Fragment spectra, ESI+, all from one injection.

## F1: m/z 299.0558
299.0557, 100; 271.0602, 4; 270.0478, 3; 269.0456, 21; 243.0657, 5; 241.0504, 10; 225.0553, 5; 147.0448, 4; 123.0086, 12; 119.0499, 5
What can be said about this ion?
Ion formula C16H11O6+; adduct and structure open. Likely class: Isoflavonoids. It comes off at 301 s.
Assigned peaks: m/z 119.0499 C8H7O+ (loss of C8H4O5); m/z 147.0448 C9H7O2+ (loss of C7H4O4); m/z 225.0553 C14H9O3+ (loss of C2H2O3); m/z 241.0504 C14H9O4+ (loss of C2H2O2); m/z 243.0657 C14H11O4+ (loss of C2O2); m/z 269.0456 C15H9O5+ (loss of CH2O); m/z 271.0602 C15H11O5+ (loss of CO); m/z 299.0557 precursor

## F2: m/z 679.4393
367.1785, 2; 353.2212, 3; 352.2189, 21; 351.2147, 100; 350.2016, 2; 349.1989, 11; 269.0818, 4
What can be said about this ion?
Not annotated. It comes off at 272 s.

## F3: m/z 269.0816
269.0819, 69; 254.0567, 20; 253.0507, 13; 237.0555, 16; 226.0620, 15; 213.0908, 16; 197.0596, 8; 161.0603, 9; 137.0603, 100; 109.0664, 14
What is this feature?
C16H13O4+; most likely C16H12O4 as [M+H]+. No structure assigned. It comes off at 249 s.
Candidates for C16H12O4 [M+H]+, with the chance of each: Formononetin, COc1ccc(-c2coc3cc(O)ccc3c2=O)cc1: 0.15; isoformononetin, COc1ccc2c(=O)c(-c3ccc(O)cc3)coc2c1: 0.06; COc1ccc2c(c1)OC1c3cccc(O)c3C(=O)C21: 0.05; none of these: 0.74
Assigned peaks: m/z 137.0603 C8H9O2+ (loss of C8H4O2); m/z 161.0603 C10H9O2+ (loss of C6H4O2); m/z 197.0596 C13H9O2+ (loss of C3H4O2); m/z 237.0555 C15H9O3+ (loss of CH4O); m/z 253.0507 C15H9O4+ (loss of CH4); m/z 269.0819 precursor

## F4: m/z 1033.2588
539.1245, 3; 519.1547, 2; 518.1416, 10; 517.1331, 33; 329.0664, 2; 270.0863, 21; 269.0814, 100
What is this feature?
Ion formula C50H49O24+; adduct and structure open. It comes off at 251 s.
Candidates for C25H24O12 [2M+H]+, with the chance of each: 6'-Malonyl Ononin, COc1ccc(-c2coc3cc(OC4OC(COC(=O)CC(=O)O)C(O)C(O)C4O)ccc3c2=O)cc1: 0.30; none of these: 0.70
Assigned peaks: m/z 269.0814 C16H13O4+; m/z 517.1331 C32H21O7+

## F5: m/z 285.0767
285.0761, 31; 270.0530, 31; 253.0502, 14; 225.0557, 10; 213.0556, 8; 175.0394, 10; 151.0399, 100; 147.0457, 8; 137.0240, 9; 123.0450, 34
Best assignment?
C16H12O5, [M+H]+: inermin or an isomer (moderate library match). Oc1ccc2c(c1)OCC1c3cc4c(cc3OC21)OCO4. Class: Phenylpropanoids and polyketides / Isoflavonoids. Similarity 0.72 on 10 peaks. It comes off at 242 s.
Assigned peaks: m/z 123.0450 C7H7O2+ (loss of C9H6O3); m/z 147.0457 C9H7O2+ (loss of C7H6O3); m/z 151.0399 C8H7O3+ (loss of C8H6O2); m/z 175.0394 C10H7O3+ (loss of C6H6O2); m/z 285.0761 precursor

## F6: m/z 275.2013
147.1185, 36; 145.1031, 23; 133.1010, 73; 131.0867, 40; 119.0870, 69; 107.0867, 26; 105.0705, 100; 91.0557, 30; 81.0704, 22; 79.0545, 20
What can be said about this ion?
Ion formula C18H27O2+; adduct and structure open. Likely class: Fatty Acyls. It comes off at 272 s.
Assigned peaks: m/z 79.0545 C6H7+ (loss of C12H20O2); m/z 81.0704 C6H9+ (loss of C12H18O2); m/z 91.0557 C7H7+ (loss of C11H20O2); m/z 105.0705 C8H9+ (loss of C10H18O2); m/z 107.0867 C8H11+ (loss of C10H16O2); m/z 119.0870 C9H11+ (loss of C9H16O2); m/z 131.0867 C10H11+ (loss of C8H16O2); m/z 133.1010 C10H13+ (loss of C8H14O2); m/z 147.1185 C11H15+ (loss of C7H12O2)

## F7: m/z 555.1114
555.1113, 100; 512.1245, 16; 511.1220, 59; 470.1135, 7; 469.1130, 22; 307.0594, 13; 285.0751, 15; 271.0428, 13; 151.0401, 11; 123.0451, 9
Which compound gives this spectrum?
[M+Na]+ of C25H24O13. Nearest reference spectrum Maackiain-3-O-glucosyl-6''-O-malonate, O=C(O)CC(=O)OCC1OC(Oc2ccc3c(c2)OCC2c4cc5c(cc4OC32)OCO5)C(O)C(O)C1O; the fit is partial, so an isomer is as likely. It comes off at 257 s.
Assigned peaks: m/z 123.0451 C7H7O2+; m/z 151.0401 C8H7O3+; m/z 271.0428 C9H12NaO8+; m/z 307.0594 C16H12NaO5+; m/z 469.1130 C22H22NaO10+ (loss of C3H2O3); m/z 511.1220 C24H24NaO11+ (loss of CO2); m/z 555.1113 precursor

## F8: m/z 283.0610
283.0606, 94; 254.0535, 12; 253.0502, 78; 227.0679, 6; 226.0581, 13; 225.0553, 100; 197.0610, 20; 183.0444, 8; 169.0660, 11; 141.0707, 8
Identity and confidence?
C16H11O5+; most likely C16H10O5 as [M+H]+. No structure assigned. Likely class: Isoflavonoids. It comes off at 281 s.
Candidates for C16H10O5 [M+H]+, with the chance of each: Pseudobaptigenin, O=c1c(-c2ccc3c(c2)OCO3)coc2cc(O)ccc12: 0.21; Dehydromaackiain, Oc1ccc2c(c1)OCc1c-2oc2cc3c(cc12)OCO3: 0.06; none of these: 0.73
Assigned peaks: m/z 169.0660 C12H9O+ (loss of C4H2O4); m/z 183.0444 C12H7O2+ (loss of C4H4O3); m/z 197.0610 C13H9O2+ (loss of C3H2O3); m/z 225.0553 C14H9O3+ (loss of C2H2O2); m/z 253.0502 C15H9O4+ (loss of CH2O); m/z 283.0606 precursor

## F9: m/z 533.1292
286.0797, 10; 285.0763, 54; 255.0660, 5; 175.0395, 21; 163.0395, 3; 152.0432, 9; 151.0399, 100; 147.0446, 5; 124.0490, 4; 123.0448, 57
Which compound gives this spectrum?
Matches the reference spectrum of Maackiain-3-O-glucosyl-6''-O-malonate. Formula C25H24O13, ion [M+H]+, structure O=C(O)CC(=O)OCC1OC(Oc2ccc3c(c2)OCC2c4cc5c(cc4OC32)OCO5)C(O)C(O)C1O. Isomers are not excluded. It comes off at 257 s.
Assigned peaks: m/z 123.0448 C7H7O2+; m/z 147.0446 C9H7O2+; m/z 151.0399 C8H7O3+; m/z 163.0395 C9H7O3+; m/z 175.0395 C10H7O3+; m/z 255.0660 C15H11O4+; m/z 285.0763 C16H13O5+

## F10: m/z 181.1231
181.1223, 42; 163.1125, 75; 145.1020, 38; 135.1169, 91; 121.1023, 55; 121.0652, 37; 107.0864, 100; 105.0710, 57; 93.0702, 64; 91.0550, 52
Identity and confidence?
Formula C11H16O2, ion [M+H]+. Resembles Dihydroactinidiolide (CC1(C)CCCC2(C)OC(=O)C=C12) but not peak for peak; possibly an isomer. Compound class: Organoheterocyclic compounds > Benzofurans. It comes off at 278 s.
Assigned peaks: m/z 91.0550 C7H7+ (loss of C4H10O2); m/z 93.0702 C7H9+ (loss of C4H8O2); m/z 105.0710 C8H9+ (loss of C3H8O2); m/z 107.0864 C8H11+ (loss of C3H6O2); m/z 121.0652 C8H9O+ (loss of C3H8O); m/z 121.1023 C9H13+ (loss of C2H4O2); m/z 135.1169 C10H15+ (loss of CH2O2); m/z 145.1020 C11H13+ (loss of 2 H2O); m/z 163.1125 C11H15O+ (loss of H2O); m/z 181.1223 precursor

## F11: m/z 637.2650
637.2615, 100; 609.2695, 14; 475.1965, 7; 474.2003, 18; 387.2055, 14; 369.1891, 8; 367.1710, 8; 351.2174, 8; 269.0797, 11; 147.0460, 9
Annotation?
Not annotated. It comes off at 294 s.

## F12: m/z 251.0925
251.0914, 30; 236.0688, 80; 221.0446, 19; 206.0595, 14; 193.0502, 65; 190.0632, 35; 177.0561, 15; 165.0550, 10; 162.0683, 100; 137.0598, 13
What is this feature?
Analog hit: 3,4,5-Trimethoxycinnamic acid | COc1cc(C=CC(=O)O)cc(OC)c1OC | [M+H-H2O]+ | delta +30.0106 | +CH2O. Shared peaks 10, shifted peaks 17. Ion formula C13H15O5+. The scaffold is a hypothesis. It comes off at 316 s.
Assigned peaks: m/z 137.0598 C8H9O2+ (loss of C5H6O3); m/z 162.0683 C10H10O2+•; m/z 165.0550 C9H9O3+ (loss of C4H6O2); m/z 177.0561 C10H9O3+ (loss of C3H6O2); m/z 190.0632 C11H10O3+•; m/z 193.0502 C10H9O4+ (loss of C3H6O); m/z 206.0595 C11H10O4+•; m/z 221.0446 C11H9O5+ (loss of C2H6); m/z 236.0688 C12H12O5+•; m/z 251.0914 precursor

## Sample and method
Organism or sample type: Ceratotherium simum simum
Mass spectrometer: maXis
Preparation in this study: Fecal extracts from a standard methanol extraction; C18 reversed-phase UHPLC with positive-mode LC-MS/MS on a Bruker maXis Impact.
Study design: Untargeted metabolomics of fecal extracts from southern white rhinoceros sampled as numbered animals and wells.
Sample metadata: method: C18 RP-UHPLC, positive mode, Bruker maXis Impact; extract: methanol; material: feces
Title: SD Zoo - TheWilds - Maxis
